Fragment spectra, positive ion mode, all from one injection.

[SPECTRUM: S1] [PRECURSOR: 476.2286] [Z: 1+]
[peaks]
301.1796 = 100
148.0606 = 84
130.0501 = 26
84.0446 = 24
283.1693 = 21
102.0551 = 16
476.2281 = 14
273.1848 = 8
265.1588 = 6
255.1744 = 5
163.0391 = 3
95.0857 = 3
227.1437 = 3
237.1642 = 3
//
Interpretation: Composition C25H34NO8+; not identified further. RT = 10.4 min.
Peak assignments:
- 476.2281 = C25H34NO8+ (precursor)
- 301.1796 = C19H25O3+ loss of C6H9NO5
- 283.1693 = C19H23O2+ loss of C6H11NO6
- 273.1848 = C18H25O2+
- 265.1588 = C19H21O+
- 255.1744 = C18H23O+
- 148.0606 = C5H10NO4+
- 130.0501 = C5H8NO3+
- 102.0551 = C4H8NO2+
- 84.0446 = C4H6NO+

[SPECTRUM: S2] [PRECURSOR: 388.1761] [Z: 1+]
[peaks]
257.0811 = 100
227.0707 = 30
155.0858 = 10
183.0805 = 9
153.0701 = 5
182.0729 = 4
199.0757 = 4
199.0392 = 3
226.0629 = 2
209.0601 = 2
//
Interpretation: Composition C21H26NO6+; not identified further. RT = 10.6 min.
Peak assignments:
- 257.0811 = C15H13O4+ loss of C6H13NO2
- 227.0707 = C14H11O3+ loss of C7H15NO3
- 183.0805 = C13H11O+
- 155.0858 = C12H11+
- 153.0701 = C12H9+

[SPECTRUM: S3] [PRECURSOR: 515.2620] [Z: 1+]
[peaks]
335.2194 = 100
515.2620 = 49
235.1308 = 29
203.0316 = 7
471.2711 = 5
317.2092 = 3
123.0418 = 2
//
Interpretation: Likely formula C27H40O8 ([M+Na]+, ion C27H40NaO8+). RT = 10.7 min.
Peak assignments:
- 515.2620 = C27H40NaO8+ (precursor)
- 471.2711 = C26H40NaO6+ loss of CO2
- 335.2194 = C18H32NaO4+ loss of C9H8O4
- 235.1308 = C12H20NaO3+
- 203.0316 = C9H8NaO4+

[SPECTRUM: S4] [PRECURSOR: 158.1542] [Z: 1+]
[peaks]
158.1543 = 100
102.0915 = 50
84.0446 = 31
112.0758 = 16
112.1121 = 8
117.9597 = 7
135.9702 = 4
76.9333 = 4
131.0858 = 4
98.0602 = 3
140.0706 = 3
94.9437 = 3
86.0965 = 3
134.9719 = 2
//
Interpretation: Likely formula C9H19NO ([M+H]+, ion C9H20NO+). RT = 10.7 min.
Peak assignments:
- 158.1543 = C9H20NO+ (precursor)
- 112.1121 = C7H14N+ loss of C2H6O
- 102.0915 = C5H12NO+ loss of C4H8
- 86.0965 = C5H12N+ loss of C4H8O

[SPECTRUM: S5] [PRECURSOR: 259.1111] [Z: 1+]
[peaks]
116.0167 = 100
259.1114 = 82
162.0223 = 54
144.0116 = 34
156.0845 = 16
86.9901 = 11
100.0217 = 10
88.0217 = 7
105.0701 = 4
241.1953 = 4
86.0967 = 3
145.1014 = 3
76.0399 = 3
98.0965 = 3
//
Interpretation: Likely formula C11H18N2O3S ([M+H]+, ion C11H19N2O3S+). Likely class: Carboxylic acids and derivatives. RT = 10.7 min.
Structure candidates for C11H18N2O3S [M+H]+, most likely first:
- 19% CCCCCC1=NC(C(=O)NCC(=O)O)CS1 (in silico)
- 81% other
Peak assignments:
- 259.1114 = C11H19N2O3S+ (precursor)
- 162.0223 = C5H8NO3S+ loss of C6H11N
- 156.0845 = C8H14NS+ loss of C3H5NO3
- 144.0116 = C5H6NO2S+ loss of C6H13NO
- 116.0167 = C4H6NOS+ loss of C7H13NO2
- 105.0701 = C8H9+ loss of C3H10N2O3S
- 100.0217 = C4H6NS+ loss of C7H13NO3
- 88.0217 = C3H6NS+ loss of C8H13NO3
- 86.9901 = C3H3OS+ loss of C8H16N2O2

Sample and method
Sample origin: Solanum lycopersicum
Acquired on: Q Exactive
Preparation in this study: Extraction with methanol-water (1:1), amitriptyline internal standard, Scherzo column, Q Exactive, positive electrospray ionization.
This injection: extract: methanol-water (1:1); material: Locular Tissue; method: Scherzo column, positive ESI, Q Exactive
Project: Tomato Endophyte Positive Mode
MassIVE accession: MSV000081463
